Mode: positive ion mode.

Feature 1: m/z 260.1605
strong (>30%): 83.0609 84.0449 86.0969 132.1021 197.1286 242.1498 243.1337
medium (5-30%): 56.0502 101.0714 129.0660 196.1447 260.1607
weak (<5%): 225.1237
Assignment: Ion C11H22N3O4+, likely [M+H]+ of C11H21N3O4; structure open. Elutes at 0.8 min.
Assigned peaks: 56.0502 C3H6N+; 83.0609 C4H7N2+; 84.0449 C4H6NO+; 86.0969 C5H12N+; 101.0714 C4H9N2O+; 129.0660 C5H9N2O2+; 132.1021 C6H14NO2+; 196.1447 C10H18N3O+; 197.1286 C10H17N2O2+; 225.1237 C11H17N2O3+; 242.1498 C11H20N3O3+; 243.1337 C11H19N2O4+; 260.1607 C11H22N3O4+ (precursor)
Candidates for C11H21N3O4 [M+H]+, with the chance of each: Gln-Ile, CCC(C)C(NC(=O)C(N)CCC(N)=O)C(=O)O (0.10); Gln-Leu, CC(C)CC(NC(=O)C(N)CCC(N)=O)C(=O)O (0.06); something else (0.84)

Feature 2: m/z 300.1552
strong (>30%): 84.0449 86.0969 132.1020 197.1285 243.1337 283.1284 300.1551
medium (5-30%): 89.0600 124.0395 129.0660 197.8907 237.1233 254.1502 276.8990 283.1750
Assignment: Composition C13H22N3O5+; not identified further. Elutes at 0.9 min.
Assigned peaks: 84.0449 C4H6NO+; 86.0969 C5H12N+; 89.0600 C4H9O2+; 124.0395 C6H6NO2+; 129.0660 C5H9N2O2+; 132.1020 C6H14NO2+; 197.1285 C10H17N2O2+; 237.1233 C12H17N2O3+; 243.1337 C11H19N2O4+; 254.1502 C12H20N3O3+; 283.1284 C13H19N2O5+; 300.1551 C13H22N3O5+ (precursor)

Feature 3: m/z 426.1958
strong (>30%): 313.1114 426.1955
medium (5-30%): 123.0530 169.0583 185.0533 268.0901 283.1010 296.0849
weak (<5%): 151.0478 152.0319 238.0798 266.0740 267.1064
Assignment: Ion C16H29N5NaO7+, likely [M+Na]+ of C16H29N5O7; structure open. Another ion of the same compound would help confirm this. Elutes at 0.9 min.
Assigned peaks: 123.0530 C4H8N2NaO+; 151.0478 C5H8N2NaO2+; 152.0319 C5H7NNaO3+; 169.0583 C5H10N2NaO3+; 185.0533 C5H10N2NaO4+; 266.0740 C6H12N5O7+; 267.1064 C9H16N4NaO4+; 283.1010 C9H16N4NaO5+; 296.0849 C10H15N3NaO6+; 313.1114 C10H18N4NaO6+; 426.1955 C16H29N5NaO7+ (precursor)

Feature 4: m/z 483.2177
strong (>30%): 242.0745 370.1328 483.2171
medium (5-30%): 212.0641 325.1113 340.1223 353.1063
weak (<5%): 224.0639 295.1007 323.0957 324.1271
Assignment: Ion C18H32N6NaO8+, likely [M+Na]+ of C18H32N6O8; structure open. Another ion of the same compound would help confirm this. Elutes at 1.0 min.
Assigned peaks: 324.1271 C11H19N5NaO5+; 340.1223 C11H19N5NaO6+; 353.1063 C12H18N4NaO7+; 370.1328 C12H21N5NaO7+; 483.2171 C18H32N6NaO8+ (precursor)

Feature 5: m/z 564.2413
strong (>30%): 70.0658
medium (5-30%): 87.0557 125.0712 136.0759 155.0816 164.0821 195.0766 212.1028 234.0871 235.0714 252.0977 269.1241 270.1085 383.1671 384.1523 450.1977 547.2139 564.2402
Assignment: Ion C24H34N7O9+, likely [M+H]+ of C24H33N7O9; structure open. Elutes at 1.0 min.
Assigned peaks: 70.0658 C4H8N+; 87.0557 C3H7N2O+; 125.0712 C6H9N2O+; 136.0759 C8H10NO+; 155.0816 C7H11N2O2+; 164.0821 C8H10N3O+; 195.0766 C9H11N2O3+; 212.1028 C9H14N3O3+; 235.0714 C11H11N2O4+; 270.1085 C11H16N3O5+; 383.1671 C15H23N6O6+; 384.1523 C15H22N5O7+; 547.2139 C24H31N6O9+; 564.2402 C24H34N7O9+ (precursor)
Candidates for C24H33N7O9 [M+H]+, with the chance of each: NC(=O)CC(N)C(=O)N1CCCC1C(=O)NCC(=O)NC(CC(N)=O)C(=O)NC(Cc1ccc(O)cc1)C(=O)O (in silico) (0.21); something else (0.79)

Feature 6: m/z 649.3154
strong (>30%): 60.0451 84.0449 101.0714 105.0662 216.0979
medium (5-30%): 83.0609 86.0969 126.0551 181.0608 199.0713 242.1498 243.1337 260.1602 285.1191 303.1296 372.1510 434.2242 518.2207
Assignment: Ion C25H45N8O12+, likely [M+H]+ of C25H44N8O12; structure open. Elutes at 1.1 min.
Assigned peaks: 60.0451 C2H6NO+; 83.0609 C4H7N2+; 84.0449 C4H6NO+; 86.0969 C5H12N+; 101.0714 C4H9N2O+; 105.0662 C3H9N2O2+; 126.0551 C6H8NO2+; 181.0608 C8H9N2O3+; 199.0713 C8H11N2O4+; 216.0979 C8H14N3O4+; 242.1498 C11H20N3O3+; 518.2207 C19H32N7O10+
Candidates for C25H44N8O12 [M+H]+, with the chance of each: CC(C)CC(NC(=O)C(CCC(N)=O)NC(=O)C(CO)NC(=O)C(CO)NC(=O)C(CCC(N)=O)NC(=O)C(N)CO)C(=O)O (in silico) (0.17); something else (0.83)

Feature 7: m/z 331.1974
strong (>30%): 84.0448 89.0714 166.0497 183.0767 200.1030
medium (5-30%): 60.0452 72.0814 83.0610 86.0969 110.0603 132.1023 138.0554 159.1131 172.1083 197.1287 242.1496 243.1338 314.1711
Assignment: Ion C14H27N4O5+, likely [M+H]+ of C14H26N4O5; structure open. Elutes at 1.2 min.
Assigned peaks: 60.0452 C2H6NO+; 72.0814 C4H10N+; 83.0610 C4H7N2+; 84.0448 C4H6NO+; 86.0969 C5H12N+; 89.0714 C3H9N2O+; 110.0603 C6H8NO+; 132.1023 C6H14NO2+; 138.0554 C7H8NO2+; 159.1131 C7H15N2O2+; 166.0497 C8H8NO3+; 172.1083 C7H14N3O2+; 183.0767 C8H11N2O3+; 197.1287 C10H17N2O2+; 200.1030 C8H14N3O3+; 242.1496 C11H20N3O3+; 243.1338 C11H19N2O4+; 314.1711 C14H24N3O5+

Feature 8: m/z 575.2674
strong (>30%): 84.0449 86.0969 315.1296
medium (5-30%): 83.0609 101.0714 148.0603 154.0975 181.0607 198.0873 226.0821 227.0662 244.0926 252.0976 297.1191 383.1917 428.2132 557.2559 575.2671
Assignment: Ion C23H39N6O11+, likely [M+H]+ of C23H38N6O11; structure open. Likely class: Polypeptides. Elutes at 1.4 min.
Assigned peaks: 83.0609 C4H7N2+; 84.0449 C4H6NO+; 86.0969 C5H12N+; 101.0714 C4H9N2O+; 148.0603 C5H10NO4+; 154.0975 C7H12N3O+; 181.0607 C8H9N2O3+; 198.0873 C8H12N3O3+; 226.0821 C9H12N3O4+; 227.0662 C9H11N2O5+; 244.0926 C9H14N3O5+; 557.2559 C23H37N6O10+; 575.2671 C23H39N6O11+ (precursor)

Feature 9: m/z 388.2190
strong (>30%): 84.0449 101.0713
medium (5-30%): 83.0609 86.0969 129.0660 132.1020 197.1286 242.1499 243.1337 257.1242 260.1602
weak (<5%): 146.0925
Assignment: Ion C16H30N5O6+, likely [M+H]+ of C16H29N5O6; structure open. Elutes at 1.4 min.
Assigned peaks: 83.0609 C4H7N2+; 84.0449 C4H6NO+; 86.0969 C5H12N+; 101.0713 C4H9N2O+; 129.0660 C5H9N2O2+; 132.1020 C6H14NO2+; 146.0925 C5H12N3O2+; 197.1286 C10H17N2O2+; 242.1499 C11H20N3O3+; 257.1242 C10H17N4O4+; 260.1602 C11H22N3O4+

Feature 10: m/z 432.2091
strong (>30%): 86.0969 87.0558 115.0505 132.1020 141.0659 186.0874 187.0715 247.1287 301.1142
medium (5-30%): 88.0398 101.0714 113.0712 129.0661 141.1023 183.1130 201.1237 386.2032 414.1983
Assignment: Ion C17H30N5O8+, likely [M+H]+ of C17H29N5O8; structure open. Elutes at 1.4 min.
Assigned peaks: 86.0969 C5H12N+; 87.0558 C3H7N2O+; 88.0398 C3H6NO2+; 101.0714 C4H9N2O+; 113.0712 C5H9N2O+; 115.0505 C4H7N2O2+; 129.0661 C5H9N2O2+; 132.1020 C6H14NO2+; 141.0659 C6H9N2O2+; 141.1023 C7H13N2O+; 183.1130 C9H15N2O2+; 186.0874 C7H12N3O3+; 187.0715 C7H11N2O4+; 201.1237 C9H17N2O3+; 247.1287 C10H19N2O5+; 301.1142 C11H17N4O6+; 386.2032 C16H28N5O6+; 414.1983 C17H28N5O7+

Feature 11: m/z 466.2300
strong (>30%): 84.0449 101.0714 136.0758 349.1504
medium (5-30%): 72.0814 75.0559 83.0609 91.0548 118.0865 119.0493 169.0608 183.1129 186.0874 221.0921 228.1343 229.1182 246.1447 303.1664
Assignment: Ion C21H32N5O7+, likely [M+H]+ of C21H31N5O7; structure open. Elutes at 1.7 min.
Assigned peaks: 72.0814 C4H10N+; 75.0559 C2H7N2O+; 83.0609 C4H7N2+; 84.0449 C4H6NO+; 91.0548 C7H7+; 101.0714 C4H9N2O+; 118.0865 C5H12NO2+; 119.0493 C8H7O+; 136.0758 C8H10NO+; 169.0608 C7H9N2O3+; 183.1129 C9H15N2O2+; 186.0874 C7H12N3O3+; 221.0921 C11H13N2O3+; 228.1343 C10H18N3O3+; 229.1182 C10H17N2O4+; 246.1447 C10H20N3O4+; 303.1664 C12H23N4O5+; 349.1504 C16H21N4O5+
Candidates for C21H31N5O7 [M+H]+, with the chance of each: CC(C)C(NC(=O)C(CCC(N)=O)NC(=O)CNC(=O)C(N)Cc1ccc(O)cc1)C(=O)O (in silico) (0.23); something else (0.77)

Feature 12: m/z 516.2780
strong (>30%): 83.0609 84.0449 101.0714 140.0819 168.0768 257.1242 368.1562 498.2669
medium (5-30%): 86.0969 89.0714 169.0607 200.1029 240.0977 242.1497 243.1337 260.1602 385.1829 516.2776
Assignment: Ion C21H38N7O8+, likely [M+H]+ of C21H37N7O8; structure open. Elutes at 1.8 min.
Assigned peaks: 83.0609 C4H7N2+; 84.0449 C4H6NO+; 86.0969 C5H12N+; 89.0714 C3H9N2O+; 101.0714 C4H9N2O+; 140.0819 C6H10N3O+; 168.0768 C7H10N3O2+; 169.0607 C7H9N2O3+; 200.1029 C8H14N3O3+; 240.0977 C10H14N3O4+; 368.1562 C15H22N5O6+; 385.1829 C15H25N6O6+; 498.2669 C21H36N7O7+; 516.2776 C21H38N7O8+ (precursor)
Candidates for C21H37N7O8 [M+H]+, with the chance of each: CC(C)CC(NC(=O)C(CCC(N)=O)NC(=O)C(C)NC(=O)CNC(=O)C(N)CCC(N)=O)C(=O)O (in silico) (0.10); CC(C)CC(NC(=O)C(CCC(N)=O)NC(=O)C(C)NC(=O)C(CCC(N)=O)NC(=O)CN)C(=O)O (in silico) (0.04); something else (0.86)

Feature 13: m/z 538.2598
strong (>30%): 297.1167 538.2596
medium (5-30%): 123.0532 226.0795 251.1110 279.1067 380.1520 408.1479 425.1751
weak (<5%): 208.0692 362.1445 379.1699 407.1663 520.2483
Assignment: Ion C21H37N7NaO8+, likely [M+Na]+ of C21H37N7O8; structure open. Another ion of the same compound would help confirm this. Elutes at 1.8 min.
Assigned peaks: 123.0532 C4H8N2NaO+; 379.1699 C14H24N6NaO5+; 407.1663 C15H24N6NaO6+; 425.1751 C15H26N6NaO7+; 520.2483 C21H35N7NaO7+; 538.2596 C21H37N7NaO8+ (precursor)

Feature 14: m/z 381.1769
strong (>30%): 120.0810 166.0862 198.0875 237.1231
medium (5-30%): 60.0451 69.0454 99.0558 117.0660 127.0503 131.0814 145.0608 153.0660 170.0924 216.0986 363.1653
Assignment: Ion C17H25N4O6+, likely [M+H]+ of C17H24N4O6; structure open. Elutes at 1.9 min.
Assigned peaks: 60.0451 C2H6NO+; 69.0454 C3H5N2+; 99.0558 C4H7N2O+; 117.0660 C4H9N2O2+; 120.0810 C8H10N+; 127.0503 C5H7N2O2+; 131.0814 C5H11N2O2+; 145.0608 C5H9N2O3+; 153.0660 C7H9N2O2+; 166.0862 C9H12NO2+; 170.0924 C7H12N3O2+; 198.0875 C8H12N3O3+; 216.0986 C8H14N3O4+; 237.1231 C12H17N2O3+
Candidates for C17H24N4O6 [M+H]+, with the chance of each: CC(NC(=O)C(CO)NC(=O)CN)C(=O)NC(Cc1ccccc1)C(=O)O (in silico) (0.22); something else (0.78)

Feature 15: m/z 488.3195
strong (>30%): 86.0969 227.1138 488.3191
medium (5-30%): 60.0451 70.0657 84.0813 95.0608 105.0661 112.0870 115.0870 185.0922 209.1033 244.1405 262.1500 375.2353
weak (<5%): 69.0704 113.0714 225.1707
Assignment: Ion C21H42N7O6+, likely [M+H]+ of C21H41N7O6; structure open. Elutes at 2.3 min.
Assigned peaks: 60.0451 C2H6NO+; 69.0704 C5H9+; 70.0657 C4H8N+; 84.0813 C5H10N+; 86.0969 C5H12N+; 95.0608 C5H7N2+; 105.0661 C3H9N2O2+; 112.0870 C5H10N3+; 113.0714 C5H9N2O+; 115.0870 C5H11N2O+; 185.0922 C8H13N2O3+; 227.1138 C9H15N4O3+; 244.1405 C9H18N5O3+; 375.2353 C15H31N6O5+; 488.3191 C21H42N7O6+ (precursor)

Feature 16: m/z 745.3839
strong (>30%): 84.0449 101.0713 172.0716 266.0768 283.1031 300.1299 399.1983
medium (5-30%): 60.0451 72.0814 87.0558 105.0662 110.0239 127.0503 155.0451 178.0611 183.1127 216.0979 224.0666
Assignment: Ion C30H53N10O12+, likely [M+H]+ of C30H52N10O12; structure open. Likely class: Carboxylic acids and derivatives. Elutes at 2.7 min.
Assigned peaks: 60.0451 C2H6NO+; 72.0814 C4H10N+; 84.0449 C4H6NO+; 87.0558 C3H7N2O+; 101.0713 C4H9N2O+; 105.0662 C3H9N2O2+; 110.0239 C5H4NO2+; 127.0503 C5H7N2O2+; 155.0451 C6H7N2O3+; 172.0716 C6H10N3O3+; 178.0611 C8H8N3O2+; 183.1127 C9H15N2O2+; 216.0979 C8H14N3O4+; 224.0666 C9H10N3O4+

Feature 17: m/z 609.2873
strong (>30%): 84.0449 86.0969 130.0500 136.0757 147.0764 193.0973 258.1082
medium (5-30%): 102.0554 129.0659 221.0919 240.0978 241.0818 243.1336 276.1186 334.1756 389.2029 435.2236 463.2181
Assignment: Ion C27H41N6O10+, likely [M+H]+ of C27H40N6O10; structure open. Elutes at 2.7 min.
Assigned peaks: 84.0449 C4H6NO+; 86.0969 C5H12N+; 102.0554 C4H8NO2+; 129.0659 C5H9N2O2+; 130.0500 C5H8NO3+; 136.0757 C8H10NO+; 147.0764 C5H11N2O3+; 193.0973 C10H13N2O2+; 221.0919 C11H13N2O3+; 240.0978 C10H14N3O4+; 241.0818 C10H13N2O5+; 389.2029 C16H29N4O7+
Candidates for C27H40N6O10 [M+H]+, with the chance of each: CC(C)CC(NC(=O)C(Cc1ccc(O)cc1)NC(=O)CN)C(=O)NC(CCC(=O)O)C(=O)NC(CCC(N)=O)C(=O)O (in silico) (0.13); something else (0.87)

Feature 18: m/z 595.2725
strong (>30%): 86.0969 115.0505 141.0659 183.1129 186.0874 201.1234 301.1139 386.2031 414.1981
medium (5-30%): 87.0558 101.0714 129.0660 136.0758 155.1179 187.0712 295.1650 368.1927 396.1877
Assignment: Ion C26H39N6O10+, likely [M+H]+ of C26H38N6O10; structure open. Elutes at 2.9 min.
Assigned peaks: 86.0969 C5H12N+; 87.0558 C3H7N2O+; 101.0714 C4H9N2O+; 115.0505 C4H7N2O2+; 129.0660 C5H9N2O2+; 136.0758 C8H10NO+; 141.0659 C6H9N2O2+; 155.1179 C8H15N2O+; 183.1129 C9H15N2O2+; 186.0874 C7H12N3O3+; 187.0712 C7H11N2O4+; 201.1234 C9H17N2O3+; 414.1981 C17H28N5O7+

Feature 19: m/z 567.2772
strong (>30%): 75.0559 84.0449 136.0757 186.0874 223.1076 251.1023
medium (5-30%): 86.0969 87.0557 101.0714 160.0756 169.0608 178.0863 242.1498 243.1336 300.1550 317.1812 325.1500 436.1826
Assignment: Ion C25H39N6O9+, likely [M+H]+ of C25H38N6O9; structure open. Elutes at 2.9 min.
Assigned peaks: 75.0559 C2H7N2O+; 84.0449 C4H6NO+; 86.0969 C5H12N+; 87.0557 C3H7N2O+; 101.0714 C4H9N2O+; 136.0757 C8H10NO+; 160.0756 C10H10NO+; 169.0608 C7H9N2O3+; 178.0863 C10H12NO2+; 186.0874 C7H12N3O3+; 223.1076 C11H15N2O3+; 242.1498 C11H20N3O3+; 436.1826 C19H26N5O7+
Candidates for C25H38N6O9 [M+H]+, with the chance of each: CC(C)CC(NC(=O)C(CCC(N)=O)NC(=O)CNC(=O)C(Cc1ccc(O)cc1)NC(=O)C(N)CO)C(=O)O (in silico) (0.16); something else (0.84)

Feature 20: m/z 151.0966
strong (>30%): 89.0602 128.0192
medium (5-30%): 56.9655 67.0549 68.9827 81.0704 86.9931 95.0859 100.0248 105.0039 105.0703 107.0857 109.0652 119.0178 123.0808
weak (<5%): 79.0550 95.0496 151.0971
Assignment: Composition C6H15O4+; not identified further. May be an in-source fragment. Elutes at 3.2 min.
Assigned peaks: 67.0549 C5H7+; 79.0550 C6H7+; 89.0602 C4H9O2+; 151.0971 C6H15O4+ (precursor)

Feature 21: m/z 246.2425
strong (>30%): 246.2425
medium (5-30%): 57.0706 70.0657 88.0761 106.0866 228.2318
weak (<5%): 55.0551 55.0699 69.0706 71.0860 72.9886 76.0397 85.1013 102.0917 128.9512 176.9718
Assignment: Composition C14H32NO2+; not identified further. Elutes at 4.6 min.
Assigned peaks: 55.0551 C4H7+; 57.0706 C4H9+; 69.0706 C5H9+; 71.0860 C5H11+; 85.1013 C6H13+; 228.2318 C14H30NO+; 246.2425 C14H32NO2+ (precursor)

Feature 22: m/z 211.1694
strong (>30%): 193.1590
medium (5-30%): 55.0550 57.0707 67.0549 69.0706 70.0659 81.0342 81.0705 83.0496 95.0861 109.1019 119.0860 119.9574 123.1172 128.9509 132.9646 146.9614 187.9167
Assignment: Formula only (level 4): ion C13H23O2+; adduct uncertain. Elutes at 4.9 min.
Assigned peaks: 55.0550 C4H7+; 57.0707 C4H9+; 67.0549 C5H7+; 69.0706 C5H9+; 81.0342 C5H5O+; 81.0705 C6H9+; 83.0496 C5H7O+; 95.0861 C7H11+; 109.1019 C8H13+; 123.1172 C9H15+; 193.1590 C13H21O+

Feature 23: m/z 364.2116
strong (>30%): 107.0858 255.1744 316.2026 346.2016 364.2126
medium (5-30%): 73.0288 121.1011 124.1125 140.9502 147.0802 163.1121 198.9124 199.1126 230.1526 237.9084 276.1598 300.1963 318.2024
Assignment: Composition C20H30NO5+; not identified further. Elutes at 5.0 min.
Assigned peaks: 73.0288 C3H5O2+; 107.0858 C8H11+; 121.1011 C9H13+; 124.1125 C8H14N+; 147.0802 C10H11O+; 163.1121 C11H15O+; 199.1126 C14H15O+; 255.1744 C18H23O+; 276.1598 C16H22NO3+; 300.1963 C19H26NO2+; 346.2016 C20H28NO4+; 364.2126 C20H30NO5+ (precursor)

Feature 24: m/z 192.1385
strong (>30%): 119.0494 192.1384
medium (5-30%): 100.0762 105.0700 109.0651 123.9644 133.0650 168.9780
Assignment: Composition C12H18NO+; not identified further. Elutes at 5.1 min.
Assigned peaks: 100.0762 C5H10NO+; 105.0700 C8H9+; 109.0651 C7H9O+; 119.0494 C8H7O+; 133.0650 C9H9O+; 192.1384 C12H18NO+ (precursor)

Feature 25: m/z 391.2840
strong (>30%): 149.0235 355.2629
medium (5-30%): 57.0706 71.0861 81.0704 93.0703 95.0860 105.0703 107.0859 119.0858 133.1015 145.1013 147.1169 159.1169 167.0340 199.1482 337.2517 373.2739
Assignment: Composition C24H39O4+; not identified further. Elutes at 5.2 min.
Assigned peaks: 57.0706 C4H9+; 71.0861 C5H11+; 81.0704 C6H9+; 93.0703 C7H9+; 95.0860 C7H11+; 105.0703 C8H9+; 107.0859 C8H11+; 119.0858 C9H11+; 133.1015 C10H13+; 145.1013 C11H13+; 147.1169 C11H15+; 149.0235 C8H5O3+; 159.1169 C12H15+; 167.0340 C8H7O4+; 199.1482 C15H19+; 355.2629 C24H35O2+; 373.2739 C24H37O3+

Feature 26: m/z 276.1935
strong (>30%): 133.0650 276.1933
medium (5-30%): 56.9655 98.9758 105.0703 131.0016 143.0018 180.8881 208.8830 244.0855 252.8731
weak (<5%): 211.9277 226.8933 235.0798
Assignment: Composition C15H27NNaO2+; not identified further. Another ion of the same compound would help confirm this. Elutes at 5.9 min.
Assigned peaks: 105.0703 C8H9+; 133.0650 C9H9O+; 276.1933 C15H27NNaO2+ (precursor)

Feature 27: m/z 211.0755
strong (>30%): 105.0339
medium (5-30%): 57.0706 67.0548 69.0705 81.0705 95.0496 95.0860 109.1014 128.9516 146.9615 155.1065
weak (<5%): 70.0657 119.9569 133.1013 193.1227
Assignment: Composition C14H11O2+; not identified further. Elutes at 6.2 min.
Assigned peaks: 95.0496 C6H7O+; 105.0339 C7H5O+
Candidates for C14H10O2 [M+H]+, with the chance of each: Benzil, O=C(C(=O)c1ccccc1)c1ccccc1 (0.44); something else (0.56)

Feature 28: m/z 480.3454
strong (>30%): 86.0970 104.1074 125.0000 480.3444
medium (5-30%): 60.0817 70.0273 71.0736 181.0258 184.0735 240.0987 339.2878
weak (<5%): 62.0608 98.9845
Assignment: Composition C24H51NO6P+; not identified further. Elutes at 6.8 min.
Assigned peaks: 60.0817 C3H10N+; 62.0608 C2H8NO+; 86.0970 C5H12N+; 98.9845 H4O4P+; 104.1074 C5H14NO+; 125.0000 C2H6O4P+; 181.0258 C5H10O5P+; 184.0735 C5H15NO4P+; 480.3444 C24H51NO6P+ (precursor)

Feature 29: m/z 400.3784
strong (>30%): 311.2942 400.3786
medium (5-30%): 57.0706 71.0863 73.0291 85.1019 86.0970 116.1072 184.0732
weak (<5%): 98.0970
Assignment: Ion C24H50NO3+, likely [M]+ of C24H50NO3; structure open. Elutes at 7.2 min.
Assigned peaks: 57.0706 C4H9+; 71.0863 C5H11+; 73.0291 C3H5O2+; 85.1019 C6H13+; 86.0970 C5H12N+; 98.0970 C6H12N+; 116.1072 C6H14NO+; 311.2942 C20H39O2+; 400.3786 C24H50NO3+ (precursor)
Candidates for C24H50NO3 [M]+, with the chance of each: 2-hydroxyethyl-dimethyl-(2-octadecanoyloxyethyl)azanium, CCCCCCCCCCCCCCCCCC(=O)OCC[N+](C)(C)CCO (0.49); something else (0.51)

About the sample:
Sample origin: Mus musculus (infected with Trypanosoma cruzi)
Mass spectrometer: Q Exactive
Study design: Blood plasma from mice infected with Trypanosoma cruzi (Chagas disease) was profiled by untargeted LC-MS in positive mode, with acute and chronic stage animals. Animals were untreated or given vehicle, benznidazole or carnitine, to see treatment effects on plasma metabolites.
Sample: latitude and longitude as deposited: 35.19 N, 97.44 W; material: blood plasma; extract: methanol (100%); health: acute Chagas disease; treatment: vehicle; method: polar C18, positive mode, Q Exactive
Title: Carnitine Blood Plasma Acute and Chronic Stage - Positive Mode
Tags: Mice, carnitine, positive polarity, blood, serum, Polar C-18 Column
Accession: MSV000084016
